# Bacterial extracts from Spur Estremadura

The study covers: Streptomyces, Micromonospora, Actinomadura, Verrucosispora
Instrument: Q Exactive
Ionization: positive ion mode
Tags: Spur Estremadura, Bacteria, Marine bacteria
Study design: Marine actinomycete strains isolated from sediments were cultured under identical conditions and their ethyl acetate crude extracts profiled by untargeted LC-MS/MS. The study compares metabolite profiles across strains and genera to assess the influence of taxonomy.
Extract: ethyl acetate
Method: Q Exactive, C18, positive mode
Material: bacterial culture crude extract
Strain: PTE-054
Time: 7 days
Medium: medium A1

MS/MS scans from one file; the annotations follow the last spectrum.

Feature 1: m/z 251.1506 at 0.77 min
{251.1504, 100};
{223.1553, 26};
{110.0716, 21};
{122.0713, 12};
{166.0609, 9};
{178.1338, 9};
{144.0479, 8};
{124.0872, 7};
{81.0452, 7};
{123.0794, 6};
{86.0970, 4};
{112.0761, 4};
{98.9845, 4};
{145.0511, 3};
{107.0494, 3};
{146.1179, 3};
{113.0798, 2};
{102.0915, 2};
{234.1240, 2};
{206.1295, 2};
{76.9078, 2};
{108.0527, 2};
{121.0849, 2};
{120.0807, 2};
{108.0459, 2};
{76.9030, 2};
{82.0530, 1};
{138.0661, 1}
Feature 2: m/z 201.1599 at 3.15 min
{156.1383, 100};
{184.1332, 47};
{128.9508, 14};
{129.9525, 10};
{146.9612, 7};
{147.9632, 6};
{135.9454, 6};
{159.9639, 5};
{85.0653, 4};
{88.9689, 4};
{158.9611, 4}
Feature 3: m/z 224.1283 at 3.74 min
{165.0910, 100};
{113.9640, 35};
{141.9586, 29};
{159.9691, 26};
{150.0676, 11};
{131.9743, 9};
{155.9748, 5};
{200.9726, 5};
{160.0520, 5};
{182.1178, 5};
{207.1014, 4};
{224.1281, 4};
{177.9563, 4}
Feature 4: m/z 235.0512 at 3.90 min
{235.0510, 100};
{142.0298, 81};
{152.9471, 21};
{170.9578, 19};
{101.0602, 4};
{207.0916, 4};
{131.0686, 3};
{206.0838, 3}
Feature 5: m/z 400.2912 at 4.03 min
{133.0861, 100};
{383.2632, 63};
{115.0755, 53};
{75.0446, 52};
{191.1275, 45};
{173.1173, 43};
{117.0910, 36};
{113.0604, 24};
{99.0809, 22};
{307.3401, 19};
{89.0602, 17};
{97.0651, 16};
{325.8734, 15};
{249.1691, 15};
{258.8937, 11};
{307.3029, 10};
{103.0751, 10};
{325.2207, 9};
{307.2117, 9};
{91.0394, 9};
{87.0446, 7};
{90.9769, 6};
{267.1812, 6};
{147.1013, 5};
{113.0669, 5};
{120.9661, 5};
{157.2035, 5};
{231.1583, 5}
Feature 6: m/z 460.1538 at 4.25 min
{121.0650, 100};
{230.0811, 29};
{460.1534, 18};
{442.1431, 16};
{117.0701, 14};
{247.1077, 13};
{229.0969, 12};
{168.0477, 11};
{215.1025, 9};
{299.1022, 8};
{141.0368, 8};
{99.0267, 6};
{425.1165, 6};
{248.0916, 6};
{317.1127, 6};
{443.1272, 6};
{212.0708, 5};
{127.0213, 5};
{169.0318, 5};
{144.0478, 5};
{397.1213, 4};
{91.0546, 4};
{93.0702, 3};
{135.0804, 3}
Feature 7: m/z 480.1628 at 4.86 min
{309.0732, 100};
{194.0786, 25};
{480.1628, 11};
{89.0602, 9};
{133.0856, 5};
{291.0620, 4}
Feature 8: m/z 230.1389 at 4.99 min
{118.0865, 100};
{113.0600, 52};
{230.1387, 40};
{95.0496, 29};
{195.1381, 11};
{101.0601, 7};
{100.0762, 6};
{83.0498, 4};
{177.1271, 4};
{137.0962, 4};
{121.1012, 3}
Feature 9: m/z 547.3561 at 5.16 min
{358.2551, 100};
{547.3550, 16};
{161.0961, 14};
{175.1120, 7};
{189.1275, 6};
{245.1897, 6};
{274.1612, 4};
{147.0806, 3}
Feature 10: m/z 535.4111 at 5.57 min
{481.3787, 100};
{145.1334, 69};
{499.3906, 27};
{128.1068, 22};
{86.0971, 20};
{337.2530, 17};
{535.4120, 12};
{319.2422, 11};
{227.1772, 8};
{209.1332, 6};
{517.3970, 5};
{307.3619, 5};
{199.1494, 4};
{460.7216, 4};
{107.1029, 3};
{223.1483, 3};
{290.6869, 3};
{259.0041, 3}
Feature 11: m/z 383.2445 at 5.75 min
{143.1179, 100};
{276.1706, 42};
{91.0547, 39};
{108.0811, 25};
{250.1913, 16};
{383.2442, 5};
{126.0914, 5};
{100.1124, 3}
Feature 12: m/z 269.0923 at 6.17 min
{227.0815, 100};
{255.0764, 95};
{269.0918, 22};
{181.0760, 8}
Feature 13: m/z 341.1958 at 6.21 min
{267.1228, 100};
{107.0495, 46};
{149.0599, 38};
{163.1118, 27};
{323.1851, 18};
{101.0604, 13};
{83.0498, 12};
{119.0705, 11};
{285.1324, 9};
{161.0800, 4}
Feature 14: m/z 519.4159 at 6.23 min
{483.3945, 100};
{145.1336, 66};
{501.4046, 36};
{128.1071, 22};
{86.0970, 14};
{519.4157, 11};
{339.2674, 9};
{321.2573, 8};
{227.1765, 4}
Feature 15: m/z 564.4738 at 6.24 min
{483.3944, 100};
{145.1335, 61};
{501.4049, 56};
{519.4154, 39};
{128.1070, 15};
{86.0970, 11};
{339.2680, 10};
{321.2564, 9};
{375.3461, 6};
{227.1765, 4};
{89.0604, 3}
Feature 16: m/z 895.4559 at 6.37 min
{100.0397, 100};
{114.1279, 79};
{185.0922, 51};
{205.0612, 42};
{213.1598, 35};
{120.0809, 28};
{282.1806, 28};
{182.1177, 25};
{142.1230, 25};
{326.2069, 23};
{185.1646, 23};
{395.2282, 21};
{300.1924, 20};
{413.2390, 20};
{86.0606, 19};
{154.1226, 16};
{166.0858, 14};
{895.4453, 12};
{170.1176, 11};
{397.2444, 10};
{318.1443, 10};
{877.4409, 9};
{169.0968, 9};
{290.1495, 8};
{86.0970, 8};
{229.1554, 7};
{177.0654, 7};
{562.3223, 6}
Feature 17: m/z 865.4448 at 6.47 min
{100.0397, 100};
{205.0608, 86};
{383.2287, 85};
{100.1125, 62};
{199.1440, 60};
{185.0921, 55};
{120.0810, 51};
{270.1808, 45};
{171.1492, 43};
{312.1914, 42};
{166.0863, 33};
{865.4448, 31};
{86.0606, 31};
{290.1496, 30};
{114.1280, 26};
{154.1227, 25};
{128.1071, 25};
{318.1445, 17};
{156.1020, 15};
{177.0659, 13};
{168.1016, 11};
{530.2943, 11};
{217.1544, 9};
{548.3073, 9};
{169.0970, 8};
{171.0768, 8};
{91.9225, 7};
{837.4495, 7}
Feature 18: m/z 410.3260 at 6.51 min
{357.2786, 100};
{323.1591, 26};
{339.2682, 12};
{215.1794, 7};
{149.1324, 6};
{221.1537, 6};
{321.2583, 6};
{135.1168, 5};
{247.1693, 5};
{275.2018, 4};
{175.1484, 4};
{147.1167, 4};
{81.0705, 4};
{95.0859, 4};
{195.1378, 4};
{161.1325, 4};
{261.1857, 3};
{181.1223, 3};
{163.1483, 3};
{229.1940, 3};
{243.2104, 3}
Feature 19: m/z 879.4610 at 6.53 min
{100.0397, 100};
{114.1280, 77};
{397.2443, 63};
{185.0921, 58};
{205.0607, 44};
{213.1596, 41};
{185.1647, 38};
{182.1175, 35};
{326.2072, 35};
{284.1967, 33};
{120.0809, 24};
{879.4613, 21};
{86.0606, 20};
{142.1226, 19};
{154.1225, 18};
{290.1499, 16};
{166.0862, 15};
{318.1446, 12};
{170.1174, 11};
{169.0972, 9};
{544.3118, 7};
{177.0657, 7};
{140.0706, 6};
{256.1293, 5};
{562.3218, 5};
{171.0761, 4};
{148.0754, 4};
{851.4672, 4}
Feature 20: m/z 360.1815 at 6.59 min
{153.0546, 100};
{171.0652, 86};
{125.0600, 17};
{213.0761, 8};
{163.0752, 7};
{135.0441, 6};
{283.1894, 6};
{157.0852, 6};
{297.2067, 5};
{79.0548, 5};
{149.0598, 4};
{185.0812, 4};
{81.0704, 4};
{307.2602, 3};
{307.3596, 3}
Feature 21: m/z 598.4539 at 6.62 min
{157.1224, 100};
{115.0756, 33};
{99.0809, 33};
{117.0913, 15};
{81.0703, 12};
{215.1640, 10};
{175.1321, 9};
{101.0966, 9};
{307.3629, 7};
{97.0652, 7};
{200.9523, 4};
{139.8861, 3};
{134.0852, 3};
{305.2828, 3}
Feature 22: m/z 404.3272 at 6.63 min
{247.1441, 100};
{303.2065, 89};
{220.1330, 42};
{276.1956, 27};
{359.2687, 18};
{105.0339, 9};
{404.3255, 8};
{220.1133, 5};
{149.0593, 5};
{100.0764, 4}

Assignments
1 (251.1506): Best ion formula, uncertain: C12H19N4O2+.
Peak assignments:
  81.0452 = C4H5N2+ (C8H14N2O2 lost)
  86.0970 = C5H12N+ (C7H7N3O2 lost)
  102.0915 = C5H12NO+ (C7H7N3O lost)
  107.0494 = C7H7O+ (C5H12N4O lost)
  110.0716 = C5H8N3+ (C7H11NO2 lost)
  120.0807 = C8H10N+ (C4H9N3O2 lost)
  122.0713 = C6H8N3+ (C6H11NO2 lost)
  123.0794 = C6H9N3+•
  124.0872 = C6H10N3+ (C6H9NO2 lost)
  138.0661 = C6H8N3O+ (C6H11NO lost)
  146.1179 = C7H16NO2+ (C5H3N3 lost)
  166.0609 = C7H8N3O2+ (C5H11N lost)
  178.1338 = C10H16N3+ (C2H3NO2 lost)
  206.1295 = C11H16N3O+ (CH3NO lost)
  223.1553 = C11H19N4O+ (CO lost)
  234.1240 = C12H16N3O2+ (NH3 lost)
  251.1504 = precursor
2 (201.1599): Ion C10H21N2O2+, likely [M+H]+ of C10H20N2O2; structure open. (p = 0.94).
Peak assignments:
  85.0653 = C5H9O+ (C5H12N2O lost)
  156.1383 = C9H18NO+ (CH3NO lost)
  184.1332 = C10H18NO2+ (NH3 lost)
Chance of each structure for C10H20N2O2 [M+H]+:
  2-(2,2-dimethylpropanoylamino)-3-methylbutanamide, CC(C)C(NC(=O)C(C)(C)C)C(N)=O, p=9%
  3-methyl-2-(pentanoylamino)butanamide, CCCCC(=O)NC(C(N)=O)C(C)C, p=4%
  not listed, p=87%
3 (224.1283): The ion is C12H18NO3+. Likely class: Benzene and substituted derivatives. (p = 1.00).
Peak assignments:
  150.0676 = C9H10O2+•
  165.0910 = C10H13O2+ (C2H5NO lost)
  182.1178 = C10H16NO2+ (C2H2O lost)
  207.1014 = C12H15O3+ (NH3 lost)
  224.1281 = precursor
4 (235.0512): Unassigned.
5 (400.2912): Ion C18H42NO8+, likely [M+NH4]+ of C18H38O8; structure open. (p = 0.93).
Peak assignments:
  75.0446 = C3H7O2+
  87.0446 = C4H7O2+
  89.0602 = C4H9O2+
  91.0394 = C3H7O3+
  97.0651 = C6H9O+
  99.0809 = C6H11O+
  103.0751 = C5H11O2+
  113.0604 = C6H9O2+
  115.0755 = C6H11O2+
  117.0910 = C6H13O2+
  133.0861 = C6H13O3+
  147.1013 = C7H15O3+
  173.1173 = C9H17O3+
  191.1275 = C9H19O4+
  267.1812 = C12H27O6+ (C6H15NO2 lost)
  307.2117 = C15H31O6+ (C3H11NO2 lost)
  383.2632 = C18H39O8+ (NH3 lost)
6 (460.1538): The ion is C22H26N3O6S+. (p = 0.99).
Peak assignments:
  99.0267 = C5H7S+
  117.0701 = C9H9+
  121.0650 = C8H9O+
  127.0213 = C6H7OS+
  141.0368 = C7H9OS+
  144.0478 = C6H10NOS+
  168.0477 = C8H10NOS+
  169.0318 = C8H9O2S+
  215.1025 = C9H15N2O4+
  229.0969 = C13H13N2O2+
  247.1077 = C13H15N2O3+
  248.0916 = C13H14NO4+
  299.1022 = C16H15N2O4+ (C6H11NO2S lost)
  317.1127 = C16H17N2O5+ (C6H9NOS lost)
  397.1213 = C21H21N2O4S+ (CH5NO2 lost)
  425.1165 = C22H21N2O5S+ (H2O + NH3 lost)
  442.1431 = C22H24N3O5S+ (H2O lost)
  443.1272 = C22H23N2O6S+ (NH3 lost)
  460.1534 = precursor
7 (480.1628): Ion C24H27NNaO8+, likely [M+Na]+ of C24H27NO8; structure open. Likely class: Flavonoids.
Peak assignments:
  89.0602 = C4H9O2+
  133.0856 = C6H13O3+
  194.0786 = C8H13NNaO3+
  309.0732 = C16H14NaO5+ (C8H13NO3 lost)
  480.1628 = precursor
Chance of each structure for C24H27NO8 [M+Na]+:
  CC(=O)NC1CC(Oc2cc(CO)c3c(c2O)OC(c2ccccc2)CC3=O)OC(C)C1O (in silico), p=17%
  not listed, p=83%
8 (230.1389): The ion is C11H20NO4+.
Peak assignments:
  83.0498 = C5H7O+ (C6H13NO3 lost)
  95.0496 = C6H7O+ (C5H13NO3 lost)
  100.0762 = C5H10NO+ (C6H10O3 lost)
  101.0601 = C5H9O2+ (C6H11NO2 lost)
  113.0600 = C6H9O2+ (C5H11NO2 lost)
  118.0865 = C5H12NO2+ (C6H8O2 lost)
  230.1387 = precursor
9 (547.3561): Not annotated.
10 (535.4111): Ion C31H55N2O5+, likely [M+H]+ of C31H54N2O5; structure open. Likely class: Steroids and steroid derivatives. (p = 0.84).
Peak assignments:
  86.0971 = C5H12N+
  128.1068 = C7H14NO+
  145.1334 = C7H17N2O+
  209.1332 = C16H17+
  481.3787 = C31H49N2O2+ (3 H2O lost)
  499.3906 = C31H51N2O3+ (2 H2O lost)
  535.4120 = precursor
Chance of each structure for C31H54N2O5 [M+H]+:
  N-acetyl-cadaverine-CA, CC(=O)NCCCCCNC(=O)CCC(C)C1CCC2C3C(O)CC4CC(O)CCC4(C)C3CC(O)C12C (in silico), p=10%
  not listed, p=90%
11 (383.2445): The ion is C22H31N4O2+. (p = 1.00).
Peak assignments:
  91.0547 = C7H7+
  108.0811 = C7H10N+
  126.0914 = C7H12NO+
  143.1179 = C7H15N2O+
  250.1913 = C14H24N3O+ (C8H7NO lost)
  276.1706 = C15H22N3O2+ (C7H9N lost)
  383.2442 = precursor
12 (269.0923): Ion C15H13N2O3+, likely [M+H]+ of C15H12N2O3; structure open. Likely class: Harmala alkaloids.
Peak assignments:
  181.0760 = C12H9N2+ (C3H4O3 lost)
  227.0815 = C13H11N2O2+ (C2H2O lost)
  255.0764 = C14H11N2O3+ (CH2 lost)
  269.0918 = precursor
Chance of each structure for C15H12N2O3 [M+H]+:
  COC(=O)c1cc2c([nH]c3ccccc32)c(C(C)=O)n1, p=25%
  COC(=O)c1cc2c([nH]c3ccccc32)c(C=CO)n1 (in silico), p=5%
  COC(=O)c1nc(C=O)c2[nH]c3ccccc3c2c1C, p=5%
  not listed, p=65%
13 (341.1958): The ion is C18H29O6+.
Peak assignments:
  83.0498 = C5H7O+
  101.0604 = C5H9O2+
  107.0495 = C7H7O+
  119.0705 = C5H11O3+
  149.0599 = C9H9O2+ (C9H20O4 lost)
  163.1118 = C11H15O+ (C7H14O5 lost)
  267.1228 = C14H19O5+ (C4H10O lost)
  323.1851 = C18H27O5+ (H2O lost)
14 (519.4159): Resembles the [M+H]+ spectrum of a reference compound (CC(CCC(=O)N1CCNCC1)C1CCC2C3CCC4CC(O)CCC4(C)C3CC(O)C12C, m/z 461.3738); the precursor differs by +C3H6O. (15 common, 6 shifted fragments) Ion C31H55N2O4+, neutral C31H54N2O4. The link is tentative. May be an in-source fragment of 15.
Peak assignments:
  145.1336 = C7H17N2O+
  227.1765 = C12H23N2O2+
  483.3945 = C31H51N2O2+ (2 H2O lost)
  501.4046 = C31H53N2O3+ (H2O lost)
  519.4157 = precursor
15 (564.4738): The ion is C33H62N3O4+. (p = 0.91).
Peak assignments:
  86.0970 = C5H12N+
  128.1070 = C7H14NO+
  145.1335 = C7H17N2O+
  227.1765 = C12H23N2O2+
  483.3944 = C31H51N2O2+ (C2H11NO2 lost)
  501.4049 = C31H53N2O3+ (C2H9NO lost)
  519.4154 = C31H55N2O4+ (C2H7N lost)
16 (895.4559): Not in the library, but it fragments like Viridogrisein (CC(C)CC1NC(=O)C(NC(=O)c2ncccc2O)C(C)OC(=O)C(c2ccccc2)N(C)C(=O)C(C)NC(=O)C(C(C)C(C)C)N(C)C(=O)CN(C)C(=O)C2CC(O)CN2C1=O) offset by +15.9949 = +O. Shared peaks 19, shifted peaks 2. That gives C44H62N8O12 ([M+H]+). The scaffold is a hypothesis.
Peak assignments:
  86.0606 = C4H8NO+
  100.0397 = C4H6NO2+
  114.1279 = C7H16N+
  120.0809 = C8H10N+
  142.1230 = C8H16NO+
  154.1226 = C9H16NO+
  166.0858 = C9H12NO2+
  169.0968 = C8H13N2O2+
  170.1176 = C9H16NO2+
  177.0654 = C9H9N2O2+
  182.1177 = C10H16NO2+
  185.0922 = C8H13N2O3+
  185.1646 = C10H21N2O+
  205.0612 = C10H9N2O3+
  213.1598 = C11H21N2O2+
  229.1554 = C11H21N2O3+
  290.1495 = C15H20N3O3+
  318.1443 = C16H20N3O4+
  326.2069 = C16H28N3O4+
17 (865.4448): The ion is C43H61N8O11+. Likely class: Peptidomimetics. (p = 0.99).
Peak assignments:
  86.0606 = C4H8NO+
  100.0397 = C4H6NO2+
  100.1125 = C6H14N+
  114.1280 = C7H16N+
  120.0810 = C8H10N+
  128.1071 = C7H14NO+
  154.1227 = C9H16NO+
  156.1020 = C8H14NO2+
  166.0863 = C9H12NO2+
  168.1016 = C9H14NO2+
  169.0970 = C8H13N2O2+
  171.0768 = C7H11N2O3+
  171.1492 = C9H19N2O+
  177.0659 = C9H9N2O2+
  185.0921 = C8H13N2O3+
  199.1440 = C10H19N2O2+
  205.0608 = C10H9N2O3+
  217.1544 = C10H21N2O3+
  270.1808 = C13H24N3O3+
  290.1496 = C15H20N3O3+
  312.1914 = C15H26N3O4+
  318.1445 = C16H20N3O4+
  530.2943 = C22H40N7O8+
  837.4495 = C42H61N8O10+ (CO lost)
  865.4448 = precursor
18 (410.3260): ChenoDeoxyCholic acid, CC(CCC(=O)O)C1CCC2C3C(O)CC4CC(O)CCC4(C)C3CCC12C or a close isomer (C24H40O4, [M+NH4]+). Likely class: Steroids and steroid derivatives.
Peak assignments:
  81.0705 = C6H9+
  95.0859 = C7H11+
  135.1168 = C10H15+
  147.1167 = C11H15+
  149.1324 = C11H17+
  175.1484 = C13H19+
  195.1378 = C12H19O2+
  215.1794 = C16H23+ (C8H21NO4 lost)
  221.1537 = C14H21O2+ (C10H23NO2 lost)
  321.2583 = C24H33+ (H11NO4 lost)
  339.2682 = C24H35O+ (H9NO3 lost)
  357.2786 = C24H37O2+ (2 H2O + NH3 lost)
Chance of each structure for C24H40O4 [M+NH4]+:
  Deoxycholic acid, CC(CCC(=O)O)C1CCC2C3CCC4CC(O)CCC4(C)C3CC(O)C12C, p=30%
  ChenoDeoxyCholic acid, CC(CCC(=O)O)C1CCC2C3C(O)CC4CC(O)CCC4(C)C3CCC12C, p=11%
  Hyodeoxycholic acid, CC(CCC(=O)O)C1CCC2C3CC(O)C4CC(O)CCC4(C)C3CCC12C, p=9%
  11beta,12beta-Dihydroxy-5beta-cholan-24-oic Acid, CC(CCC(=O)O)C1CCC2C3CCC4CCCCC4(C)C3C(O)C(O)C12C, p=5%
  CC(CCC(=O)O)C1CCC2C3CCC4CC(O)CCC4(C)C3C(O)CC12C, p=5%
  not listed, p=40%
19 (879.4610): C44H62N8O11, seen as [M+H]+. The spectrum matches Viridogrisein, CC(C)CC1NC(=O)C(NC(=O)c2ncccc2O)C(C)OC(=O)C(c2ccccc2)N(C)C(=O)C(C)NC(=O)C(C(C)C(C)C)N(C)C(=O)CN(C)C(=O)C2CC(O)CN2C1=O (MSI level 2). No standard was run, so an isomer is possible.
Peak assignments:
  86.0606 = C4H8NO+
  100.0397 = C4H6NO2+
  114.1280 = C7H16N+
  120.0809 = C8H10N+
  140.0706 = C7H10NO2+
  142.1226 = C8H16NO+
  154.1225 = C9H16NO+
  166.0862 = C9H12NO2+
  169.0972 = C8H13N2O2+
  170.1174 = C9H16NO2+
  177.0657 = C9H9N2O2+
  182.1175 = C10H16NO2+
  185.0921 = C8H13N2O3+
  185.1647 = C10H21N2O+
  205.0607 = C10H9N2O3+
  213.1596 = C11H21N2O2+
  256.1293 = C11H18N3O4+
  284.1967 = C14H26N3O3+
  290.1499 = C15H20N3O3+
  318.1446 = C16H20N3O4+
  326.2072 = C16H28N3O4+
  851.4672 = C43H63N8O10+ (CO lost)
  879.4613 = precursor
20 (360.1815): The ion is C20H26NO5+.
Peak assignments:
  79.0548 = C6H7+
  125.0600 = C7H9O2+
  135.0441 = C8H7O2+
  149.0598 = C9H9O2+
  153.0546 = C8H9O3+
  157.0852 = C8H13O3+
  163.0752 = C10H11O2+ (C10H15NO3 lost)
  171.0652 = C8H11O4+ (C12H15NO lost)
  213.0761 = C10H13O5+ (C10H13N lost)
Chance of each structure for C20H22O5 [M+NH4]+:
  Di(propylene glycol) dibenzoate, CC(COCC(C)OC(=O)c1ccccc1)OC(=O)c1ccccc1, p=30%
  2-(2-benzoyloxypropoxy)propyl benzoate, CC(COC(=O)c1ccccc1)OCC(C)OC(=O)c1ccccc1, p=16%
  3-(3-benzoyloxypropoxy)propyl benzoate, O=C(OCCCOCCCOC(=O)c1ccccc1)c1ccccc1, p=8%
  2-(1-benzoyloxypropan-2-yloxy)propyl benzoate, CC(COC(=O)c1ccccc1)OC(C)COC(=O)c1ccccc1, p=4%
  not listed, p=42%
21 (598.4539): Ion C30H64NO10+, likely [M+NH4]+ of C30H60O10; structure open. Likely class: Organooxygen compounds.
Peak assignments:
  81.0703 = C6H9+
  97.0652 = C6H9O+
  99.0809 = C6H11O+
  101.0966 = C6H13O+
  115.0756 = C6H11O2+
  117.0913 = C6H13O2+
  157.1224 = C9H17O2+
  175.1321 = C9H19O3+
  215.1640 = C12H23O3+
Chance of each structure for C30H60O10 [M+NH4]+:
  C=CCOCC(C)OCC(C)OCC(C)OCC(C)OCC(C)OCC(C)OCC(C)OCC(C)OCC(C)O (in silico), p=16%
  C=CCOC(C)COC(C)COC(C)COC(C)COC(C)COC(C)COC(C)COC(C)COC(C)CO (in silico), p=4%
  1,5,9,13,17,21,25,29,33,37-decaoxacyclotetracontane, C1COCCCOCCCOCCCOCCCOCCCOCCCOCCCOCCCOCCCOC1, p=3%
  not listed, p=77%
22 (404.3272): Ion C24H42N3O2+; neutral C24H41N3O2, RDBE 6; structure open.
Peak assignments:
  105.0339 = C7H5O+
  149.0593 = C9H9O2+
  220.1133 = C16H14N+ (C8H28N2O2 lost)
  220.1330 = C13H18NO2+ (C11H24N2 lost)
  247.1441 = C14H19N2O2+ (C10H23N lost)
  276.1956 = C17H26NO2+ (C7H16N2 lost)
  303.2065 = C18H27N2O2+ (C6H15N lost)
  359.2687 = C22H35N2O2+ (C2H7N lost)
  404.3255 = precursor
